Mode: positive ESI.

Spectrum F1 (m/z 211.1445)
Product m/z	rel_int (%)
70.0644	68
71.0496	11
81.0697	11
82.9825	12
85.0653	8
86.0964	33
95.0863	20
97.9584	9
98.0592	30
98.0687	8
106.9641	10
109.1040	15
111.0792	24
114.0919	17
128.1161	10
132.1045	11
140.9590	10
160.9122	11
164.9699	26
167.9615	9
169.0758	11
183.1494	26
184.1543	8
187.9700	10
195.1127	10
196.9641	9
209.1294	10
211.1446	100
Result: The ion is C11H19N2O2+. Class: Carboxylic acids and derivatives. Confidence 0.98. Retention time: 41 s.
Possible structures for C11H18N2O2 [M+H]+ (probability): Cyclo(proline-leucine), CC(C)CC1NC(=O)C2CCCN2C1=O, p=0.35 | something else, p=0.65
Fragment ions: m/z 211.1446 precursor | m/z 195.1127 C10H15N2O2+ | m/z 183.1494 C10H19N2O+ | m/z 114.0919 C6H12NO+ | m/z 98.0592 C5H8NO+ | m/z 95.0863 C7H11+ | m/z 86.0964 C5H12N+ | m/z 85.0653 C5H9O+ | m/z 81.0697 C6H9+ | m/z 71.0496 C4H7O+ | m/z 70.0644 C4H8N+

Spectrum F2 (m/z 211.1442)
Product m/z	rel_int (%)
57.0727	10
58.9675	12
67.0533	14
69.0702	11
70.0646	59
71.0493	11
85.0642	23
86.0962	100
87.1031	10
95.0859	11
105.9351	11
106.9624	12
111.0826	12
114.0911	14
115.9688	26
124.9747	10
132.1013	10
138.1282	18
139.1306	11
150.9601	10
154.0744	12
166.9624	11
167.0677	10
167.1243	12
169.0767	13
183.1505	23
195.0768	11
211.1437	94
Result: The ion is C11H19N2O2+. Class: Carboxylic acids and derivatives. Confidence 1.00. Retention time: 43 s.
Possible structures for C11H18N2O2 [M+H]+ (probability): Cyclo(proline-leucine), CC(C)CC1NC(=O)C2CCCN2C1=O, p=0.12 | something else, p=0.88
Fragment ions: m/z 211.1437 precursor | m/z 154.0744 C7H10N2O2+• | m/z 138.1282 C9H16N+ | m/z 132.1013 C6H14NO2+ | m/z 114.0911 C6H12NO+ | m/z 95.0859 C7H11+ | m/z 86.0962 C5H12N+ | m/z 85.0642 C5H9O+ | m/z 71.0493 C4H7O+ | m/z 70.0646 C4H8N+ | m/z 69.0702 C5H9+

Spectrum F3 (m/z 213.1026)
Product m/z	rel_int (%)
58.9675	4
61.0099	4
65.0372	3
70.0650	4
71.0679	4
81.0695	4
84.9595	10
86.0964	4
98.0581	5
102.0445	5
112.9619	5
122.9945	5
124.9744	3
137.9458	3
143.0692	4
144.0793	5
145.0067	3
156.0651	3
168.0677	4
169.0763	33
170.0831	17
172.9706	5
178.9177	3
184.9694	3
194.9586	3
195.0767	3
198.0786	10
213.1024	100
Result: C13H13N2O+; most likely C13H12N2O as [M+H]+. No structure assigned. Confidence 0.90. Retention time: 40 s.
Possible structures for C13H12N2O [M+H]+ (probability): Harmine, COc1ccc2c(c1)[nH]c1c(C)nccc12, p=0.35 | 6-Methoxyharman, COc1ccc2[nH]c3c(C)nccc3c2c1, p=0.12 | 7-methoxy-1-methyl-2H-pyrido[3,4-b]indole, COc1ccc2c3cc[nH]c(C)c-3nc2c1, p=0.04 | something else, p=0.49
Fragment ions: m/z 213.1024 precursor | m/z 198.0786 C12H10N2O+• | m/z 170.0831 C11H10N2+• | m/z 169.0763 C11H9N2+ | m/z 168.0677 C11H8N2+• | m/z 81.0695 C6H9+ | m/z 70.0650 C4H8N+

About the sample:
Organism or sample type: Pseudomonas aeruginosa
Acquired on: timsTOF Pro
Study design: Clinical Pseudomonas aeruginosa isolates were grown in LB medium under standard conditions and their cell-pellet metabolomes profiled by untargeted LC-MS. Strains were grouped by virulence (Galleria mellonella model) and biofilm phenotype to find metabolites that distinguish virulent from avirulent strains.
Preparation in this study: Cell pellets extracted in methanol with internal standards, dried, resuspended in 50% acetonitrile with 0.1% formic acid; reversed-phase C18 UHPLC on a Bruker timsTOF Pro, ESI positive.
Run details: material: bacterial cell pellet; extract: methanol; method: reversed-phase C18 LC-MS, ESI positive, timsTOF Pro; time: grown to OD600 about 2; strain: isolate CH2682; medium: LB medium
Study: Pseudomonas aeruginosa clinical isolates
Tags: Pseudomonas aeruginosa
Accession: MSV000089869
